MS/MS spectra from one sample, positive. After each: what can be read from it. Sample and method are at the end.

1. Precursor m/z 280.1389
84.0810:7 97.0285:6[C5H5O2+] 102.0915:4 104.1071:8 114.0915:5[C6H12NO+] 118.0863:23[C5H12NO2+] 127.0390:6[C6H7O3+] 130.0863:13 143.0578:5 196.0970:6[C10H14NO3+ (CH8O4 lost)] 198.1126:15[C10H16NO3+ (CH6O4 lost)] 216.1234:53[C10H18NO4+ (CH2O2 + H2O lost)] 221.0188:12 234.1339:11[C10H20NO5+ (CH2O2 lost)] 244.1181:53[C11H18NO5+ (2 H2O lost)] 262.1285:100[C11H20NO6+ (H2O lost)] 280.1389:6[C11H22NO7+ (precursor)]
ID: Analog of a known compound (CC(C)CC(NC(C=O)C(O)C(O)C(O)CO)C(=O)O); mass difference -14.0157, -CH2. Likely C11H21NO7, observed as [M+H]+. The formula is firmer than the structure. RT = 0.5 min

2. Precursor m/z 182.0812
87.0442:80[C4H7O2+ (C5H5NO lost)] 91.0543:7[C7H7+ (C2H5NO3 lost)] 96.0444:93[C5H6NO+ (C4H6O2 lost)] 119.0492:18[C8H7O+ (CH5NO2 lost)] 123.0441:29[C7H7O2+ (C2H5NO lost)] 126.0550:4[C6H8NO2+ (C3H4O lost)] 136.0757:86[C8H10NO+ (CH2O2 lost)] 147.0441:16[C9H7O2+ (H2O + NH3 lost)] 164.0707:8[C9H10NO2+ (H2O lost)] 165.0547:36[C9H9O3+ (NH3 lost)] 182.0811:100[C9H12NO3+ (precursor)]
ID: The ion is C9H12NO3+. RT = 0.7 min

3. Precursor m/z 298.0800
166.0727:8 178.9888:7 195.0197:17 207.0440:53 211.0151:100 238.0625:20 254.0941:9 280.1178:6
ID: No annotation. RT = 0.8 min

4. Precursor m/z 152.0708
108.0448:1[C6H6NO+ (C2H4O lost)] 109.0523:24[C6H7NO+•] 110.0600:1[C6H8NO+ (C2H2O lost)] 134.0601:11[C8H8NO+ (H2O lost)] 152.0707:100[C8H10NO2+ (precursor)]
ID: The ion is C8H10NO2+. RT = 0.7 min

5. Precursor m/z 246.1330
84.0447:4[C4H6NO+] 84.0810:10[C5H10N+] 86.0966:7[C5H12N+] 98.0600:3[C5H8NO+] 102.0551:3[C4H8NO2+] 114.0550:13[C5H8NO2+] 128.0707:7[C6H10NO2+] 130.0499:2[C5H8NO3+] 147.0761:2 156.1022:8[C8H14NO2+ (C3H6O3 lost)] 166.0974:2 182.0811:2[C9H12NO3+ (C2H8O2 lost)] 200.0372:4 200.0916:2[C9H14NO4+ (C2H6O lost)] 200.1278:3[C10H18NO3+ (CH2O2 lost)] 203.1506:2 205.0685:2 210.1127:3[C11H16NO3+ (2 H2O lost)] 228.0867:3 228.0988:4[C11H16O5+•] 228.1224:21[C11H18NO4+ (H2O lost)] 246.1337:100[C11H20NO5+ (precursor)]
ID: Best ion formula, uncertain: C11H20NO5+. RT = 0.6 min

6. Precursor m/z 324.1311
81.0336:17[C5H5O+] 85.0286:35[C4H5O2+] 97.0284:13[C5H5O2+] 99.0441:38[C5H7O2+] 127.0391:100[C6H7O3+] 145.0497:36[C6H9O4+] 271.0816:27[C12H15O7+ (2 H2O + NH3 lost)] 289.0919:7[C12H17O8+ (H2O + NH3 lost)]
ID: C12H22NO9+; most likely C12H18O9 as [M+NH4]+. No structure assigned. RT = 0.8 min

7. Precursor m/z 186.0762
84.0443:5[C4H6NO+] 84.9598:4 98.0601:20[C5H8NO+ (C3H4O3 lost)] 112.0759:8[C6H10NO+ (C2H2O3 lost)] 126.0550:100[C6H8NO2+ (C2H4O2 lost)] 140.0706:41[C7H10NO2+ (CH2O2 lost)] 141.0659:4 158.0812:8[C7H12NO3+ (CO lost)] 186.0762:58[C8H12NO4+ (precursor)]
ID: The ion is C8H12NO4+. RT = 1.2 min.
Chance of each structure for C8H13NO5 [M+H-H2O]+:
2-(2-oxopropylamino)pentanedioic acid, CC(=O)CNC(CCC(=O)O)C(=O)O, p=0.32
not listed, p=0.68

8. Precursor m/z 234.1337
86.0966:22[C5H12N+] 88.0394:26[C3H6NO2+] 98.0965:8[C6H12N+] 116.1070:7[C6H14NO+] 128.1070:24[C7H14NO+] 132.1020:23[C6H14NO2+] 142.0500:5 144.1020:26[C7H14NO2+ (C3H6O3 lost)] 152.1071:6[C9H14NO+ (CH6O4 lost)] 170.1177:8[C9H16NO2+ (CH2O2 + H2O lost)] 174.1126:13[C8H16NO3+ (C2H4O2 lost)] 188.1282:100[C9H18NO3+ (CH2O2 lost)] 198.1125:10[C10H16NO3+ (2 H2O lost)] 216.1234:7[C10H18NO4+ (H2O lost)] 234.1338:27[C10H20NO5+ (precursor)]
ID: C10H20NO5+; most likely C10H19NO5 as [M+H]+. No structure assigned. RT = 0.6 min.
Chance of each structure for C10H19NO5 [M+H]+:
CC(C)CC(NCC(O)CC(=O)O)C(=O)O (in silico), p=0.16
CC(C)CC(NCCC(O)C(=O)O)C(=O)O, p=0.11
not listed, p=0.73

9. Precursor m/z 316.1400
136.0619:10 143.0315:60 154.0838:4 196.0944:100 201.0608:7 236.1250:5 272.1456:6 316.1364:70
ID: Unknown. RT = 1.1 min

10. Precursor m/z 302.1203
140.0685:7[C5H11NNaO2+] 143.0317:33[C4H8NaO4+] 144.1022:2[C7H14NO2+] 182.0790:51[C7H13NNaO3+] 201.0608:4 202.0690:4[C6H13NNaO5+] 204.0998:4 222.1102:6[C10H17NNaO3+ (CH4O4 lost)] 240.1183:2 258.1309:3[C10H21NNaO5+ (CO2 lost)] 266.0996:7 284.1102:6[C11H19NNaO6+ (H2O lost)] 302.1202:100[C11H21NNaO7+ (precursor)]
ID: C11H21NNaO7+; most likely C11H21NO7 as [M+Na]+. No structure assigned. RT = 0.6 min.
Chance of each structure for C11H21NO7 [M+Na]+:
CC(C)C(NC(C=O)C(O)C(O)C(O)CO)C(=O)O, p=0.13
N-(1-deoxy-fructopyranos-1-yl)-valine betaine, CC(C)C(NCC1(O)OCC(O)C(O)C1O)C(=O)O, p=0.05
not listed, p=0.82

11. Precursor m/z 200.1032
86.0602:3[C4H8NO+] 86.0713:3[C3H8N3+] 87.0442:19[C4H7O2+] 114.0663:23[C4H8N3O+ (C4H6O2 lost)] 137.0710:5[C7H9N2O+ (CH5NO2 lost)] 154.0976:69[C7H12N3O+ (CH2O2 lost)] 182.0926:67[C8H12N3O2+ (H2O lost)] 200.1030:100[C8H14N3O3+ (precursor)]
ID: C8H14N3O3+; most likely C8H13N3O3 as [M+H]+. No structure assigned. RT = 0.7 min.
Chance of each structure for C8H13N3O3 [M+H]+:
4-(2-imino-3-methyl-5-oxoimidazolidin-1-yl)butanoic acid, CN1CC(=O)N(CCCC(=O)O)C1=N, p=0.20
CN1CC(=O)NC1=NCCCC(=O)O (in silico), p=0.03
not listed, p=0.77

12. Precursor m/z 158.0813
83.0494:5[C5H7O+ (C2H5NO2 lost)] 98.0601:100[C5H8NO+ (C2H4O2 lost)] 99.0441:5[C5H7O2+ (C2H5NO lost)] 102.0551:5[C4H8NO2+ (C3H4O lost)] 111.9685:11 112.0757:19[C6H10NO+ (CH2O2 lost)] 112.0871:14 115.0866:8 116.0707:91[C5H10NO2+ (C2H2O lost)] 116.0898:15 125.0025:6 140.0707:8[C7H10NO2+ (H2O lost)] 158.0812:30[C7H12NO3+ (precursor)]
ID: The ion is C7H12NO3+. RT = 0.9 min.
Chance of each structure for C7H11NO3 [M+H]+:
N-acetylproline, CC(=O)N1CCCC1C(=O)O, p=0.13
1-acetylpyrrolidine-3-carboxylic acid, CC(=O)N1CCC(C(=O)O)C1, p=0.05
not listed, p=0.82

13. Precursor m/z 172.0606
98.0601:34[C5H8NO+ (C2H2O3 lost)] 126.0550:100[C6H8NO2+ (CH2O2 lost)] 130.9663:6 148.9772:14 172.0605:29[C7H10NO4+ (precursor)]
ID: The ion is C7H10NO4+. RT = 0.9 min.
Chance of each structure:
N-acetyl-dl-glutamic acid, CC(=O)NC(CCC(=O)O)C(=O)O as [M+H-H2O]+, p=0.30
2-[formyl(methyl)amino]pentanedioic acid, CN(C=O)C(CCC(=O)O)C(=O)O as [M+H-H2O]+, p=0.09
4-(1-carboxyethylamino)-4-oxobutanoic acid, CC(NC(=O)CCC(=O)O)C(=O)O as [M+H-H2O]+, p=0.06
2,3,4,5-tetrahydrodipicolinic acid, O=C(O)C1=NC(C(=O)O)CCC1 as [M+H]+, p=0.04
not listed, p=0.51

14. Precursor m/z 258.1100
86.0966:8[C5H12N+] 97.0286:7[C5H5O2+] 104.1071:100[C5H14NO+] 125.0000:9[C2H6O4P+] 126.0663:5 184.0735:7[C5H15NO4P+ (C3H6O2 lost)] 212.1284:10 258.1083:19[C8H21NO6P+ (precursor)]
ID: The ion is C8H21NO6P+. RT = 0.7 min

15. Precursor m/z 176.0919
80.0496:6[C5H6N+ (C2H8O4 lost)] 81.0337:5[C5H5O+ (C2H9NO3 lost)] 83.0494:100[C5H7O+ (C2H7NO3 lost)] 86.0602:77[C4H8NO+ (C3H6O3 lost)] 98.0601:40[C5H8NO+ (C2H6O3 lost)] 102.0550:17[C4H8NO2+ (C3H6O2 lost)] 106.0499:6[C3H8NO3+ (C4H6O lost)] 106.9920:5 108.0441:4[C6H6NO+ (CH8O3 lost)] 112.0758:8[C6H10NO+ (CH2O2 + H2O lost)] 113.0597:6[C6H9O2+ (CH5NO2 lost)] 116.0707:14[C5H10NO2+ (C2H4O2 lost)] 118.0863:39[C5H12NO2+ (C2H2O2 lost)] 125.0026:12 126.0551:12[C6H8NO2+ (CH6O2 lost)] 130.0863:32[C6H12NO2+ (CH2O2 lost)] 134.0815:10[C5H12NO3+ (C2H2O lost)] 140.0707:15[C7H10NO2+ (2 H2O lost)] 144.0655:25[C6H10NO3+ (CH4O lost)] 158.0815:30[C7H12NO3+ (H2O lost)] 176.0922:6[C7H14NO4+ (precursor)]
ID: C7H14NO4+; most likely C7H13NO4 as [M+H]+. No structure assigned. RT = 1.0 min

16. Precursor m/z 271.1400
112.0757:3[C6H10NO+] 114.0663:16[C4H8N3O+] 116.0707:15[C5H10NO2+] 138.1027:3[C7H12N3+] 139.0867:3[C7H11N2O+] 158.0812:9[C7H12NO3+] 166.0977:60[C8H12N3O+] 168.1135:4[C8H14N3O+] 184.1085:5[C8H14N3O2+ (C3H5NO2 lost)] 211.1192:4[C9H15N4O2+ (C2H4O2 lost)] 212.1033:3[C9H14N3O3+ (C2H5NO lost)] 225.1357:3[C10H17N4O2+ (CH2O2 lost)] 229.1299:33[C9H17N4O3+ (C2H2O lost)] 253.1301:12[C11H17N4O3+ (H2O lost)] 271.1402:100[C11H19N4O4+ (precursor)]
ID: C11H19N4O4+; most likely C11H18N4O4 as [M+H]+. No structure assigned. RT = 0.8 min.
Chance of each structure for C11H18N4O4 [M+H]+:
CC(=O)NC(CCCN=C1NC(=O)C(C)N1)C(=O)O (in silico), p=0.20
not listed, p=0.80

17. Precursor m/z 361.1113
85.0285:1[C4H5O2+] 167.0318:2[C6H8NaO4+] 181.0473:2[C7H10NaO4+] 185.0423:3[C6H10NaO5+] 199.0576:3[C7H12NaO5+] 203.0528:5[C6H12NaO6+] 217.0693:2[C7H14NaO6+] 253.0680:1[C10H14NaO6+] 329.0844:26[C12H18NaO9+ (CH4O lost)] 343.1006:11[C13H20NaO9+ (H2O lost)] 361.1110:100[C13H22NaO10+ (precursor)]
ID: C13H22NaO10+; most likely C13H22O10 as [M+Na]+. No structure assigned. RT = 0.8 min

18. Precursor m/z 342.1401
81.0337:26[C5H5O+] 85.0286:73[C4H5O2+] 86.0967:5 97.0285:65[C5H5O2+] 99.0442:35[C5H7O2+] 109.0285:24[C6H5O2+] 115.0392:8[C5H7O3+] 117.0546:15[C5H9O3+] 127.0391:100[C6H7O3+] 132.1019:5 144.0656:7 145.0497:100[C6H9O4+] 162.0761:11[C6H12NO4+] 163.0602:14[C6H11O5+] 199.0603:14[C9H11O5+] 223.0605:19[C11H11O5+] 241.0705:7[C11H13O6+] 253.0711:12[C12H13O6+ (H11NO4 lost)] 271.0813:38[C12H15O7+ (H9NO3 lost)] 289.0918:42[C12H17O8+ (2 H2O + NH3 lost)] 306.1180:13[C12H20NO8+ (2 H2O lost)] 307.1027:7[C12H19O9+ (H2O + NH3 lost)]
ID: C12H24NO10+; most likely C12H20O10 as [M+NH4]+. No structure assigned. RT = 0.6 min

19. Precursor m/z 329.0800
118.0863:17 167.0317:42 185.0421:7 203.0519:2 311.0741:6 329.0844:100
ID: Unknown. RT = 0.8 min

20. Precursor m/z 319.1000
86.0964:1 118.0862:3 119.0901:1 130.0499:2 132.1019:3 139.0366:2[C5H8NaO3+] 143.0313:2[C4H8NaO4+] 175.0578:2[C5H12NaO5+] 185.0419:2[C6H10NaO5+] 199.0576:2[C7H12NaO5+] 203.0528:16[C6H12NaO6+] 224.0801:1 253.1176:2 283.1282:1 287.0737:18[C10H16NaO8+ (CH4O lost)] 287.1212:1 301.0892:8[C11H18NaO8+ (H2O lost)] 301.1404:2 319.0998:100[C11H20NaO9+ (precursor)]
ID: C11H20NaO9+; most likely C11H20O9 as [M+Na]+. No structure assigned. RT = 0.7 min

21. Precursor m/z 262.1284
84.0809:15[C5H10N+] 85.0285:6[C4H5O2+] 87.0316:4 97.0285:15[C5H5O2+] 102.0914:8[C5H12NO+] 112.0394:6[C5H6NO2+] 114.0914:5[C6H12NO+] 118.0863:33[C5H12NO2+] 127.0390:13[C6H7O3+] 130.0863:20[C6H12NO2+] 143.0578:10 150.0915:8[C9H12NO+] 161.0684:6 196.0969:11[C10H14NO3+ (CH6O3 lost)] 198.1125:32[C10H16NO3+ (CH2O2 + H2O lost)] 216.1233:100[C10H18NO4+ (CH2O2 lost)] 234.1337:15[C10H20NO5+ (CO lost)] 244.1181:92[C11H18NO5+ (H2O lost)] 262.1285:97[C11H20NO6+ (precursor)]
ID: The ion is C11H20NO6+. RT = 0.5 min

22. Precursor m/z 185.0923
84.9599:8 98.0602:5[C5H8NO+ (C3H5NO2 lost)] 107.0603:1[C6H7N2+ (C2H6O3 lost)] 114.9563:2 115.9640:2 116.9721:2 121.0765:2[C7H9N2+ (CH2O2 + H2O lost)] 125.0711:10[C6H9N2O+ (C2H4O2 lost)] 132.9667:2 137.0710:8[C7H9N2O+ (CH4O2 lost)] 139.0867:12[C7H11N2O+ (CH2O2 lost)] 143.9969:2 149.0709:3[C8H9N2O+ (2 H2O lost)] 157.0974:33[C7H13N2O2+ (CO lost)] 167.0817:13[C8H11N2O2+ (H2O lost)] 185.0922:100[C8H13N2O3+ (precursor)]
ID: The ion is C8H13N2O3+. RT = 0.8 min

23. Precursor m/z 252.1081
85.0285:11[C4H5O2+] 86.0601:15[C4H8NO+] 88.0394:62[C3H6NO2+] 90.0550:44[C3H8NO2+] 97.0284:32[C5H5O2+] 98.0965:13[C6H12N+] 102.0550:30[C4H8NO2+] 104.1070:30[C5H14NO+] 116.1070:19[C6H14NO+] 127.0389:13[C6H7O3+] 130.0865:18[C6H12NO2+] 132.0656:20[C5H10NO3+] 132.1018:13[C6H14NO2+] 143.0579:17 144.1019:94[C7H14NO2+] 168.0654:10[C8H10NO3+ (CH8O4 lost)] 170.0810:18[C8H12NO3+ (CH6O4 lost)] 188.0918:34[C8H14NO4+ (CH2O2 + H2O lost)] 188.1281:10 216.0869:98[C9H14NO5+ (2 H2O lost)] 234.0976:100[C9H16NO6+ (H2O lost)] 234.1328:24
ID: C9H18NO7+; most likely C9H17NO7 as [M+H]+. No structure assigned. RT = 0.5 min.
Chance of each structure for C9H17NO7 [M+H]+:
CC(NC(C=O)C(O)C(O)C(O)CO)C(=O)O, p=0.32
CC(OC(C(N)C=O)C(O)C(O)CO)C(=O)O, p=0.05
N-(1-deoxy-fructopyranos-1-yl)-alanine betaine, CC(NCC1(O)OCC(O)C(O)C1O)C(=O)O, p=0.04
N-(1-Deoxy-1-fructosyl)alanine, CC(NCC1(O)OC(CO)C(O)C1O)C(=O)O, p=0.03
not listed, p=0.56

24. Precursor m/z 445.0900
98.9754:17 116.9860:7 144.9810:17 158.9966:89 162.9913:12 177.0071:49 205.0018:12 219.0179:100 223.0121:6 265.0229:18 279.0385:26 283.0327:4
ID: No confident match or formula. RT = 0.6 min

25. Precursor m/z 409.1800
86.0966:7[C5H12N+] 148.0609:13[C5H10NO4+] 150.0917:29[C9H12NO+] 164.1075:6[C10H14NO+] 180.1021:8[C10H14NO2+] 182.1175:9[C10H16NO2+] 198.1124:8[C10H16NO3+] 216.1229:13[C10H18NO4+] 226.0715:10 247.1294:13[C10H19N2O5+] 325.1391:100[C15H21N2O6+ (CH8O4 lost)] 355.1498:20[C16H23N2O7+ (3 H2O lost)] 373.1610:40[C16H25N2O8+ (2 H2O lost)] 377.1024:5 391.1708:11[C16H27N2O9+ (H2O lost)]
ID: C16H29N2O10+; most likely C16H28N2O10 as [M+H]+. No structure assigned. Class: Carboxylic acids and derivatives. RT = 0.7 min.
Chance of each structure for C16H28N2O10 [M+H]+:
N-(1-deoxyfructos-1-yl)-valyl-glutamate, CC(C)C(NCC1(O)OCC(O)C(O)C1O)C(=O)NC(CCC(=O)O)C(=O)O, p=0.11
N-(1-deoxyfructos-1-yl)-isoleucyl-aspartate, CCC(C)C(NCC1(O)OCC(O)C(O)C1O)C(=O)NC(CC(=O)O)C(=O)O, p=0.03
CC(C)C(NCC(=O)C(O)C(O)C(O)CO)C(=O)NC(CCC(=O)O)C(=O)O (in silico), p=0.03
not listed, p=0.83

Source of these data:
Source: Fusarium culmorum
MS platform: Q-Exactive
Preparation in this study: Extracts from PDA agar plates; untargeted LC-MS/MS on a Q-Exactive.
Treatment: monoculture
Medium: PDA agar
Study: Fusarium - Serratia Interaction
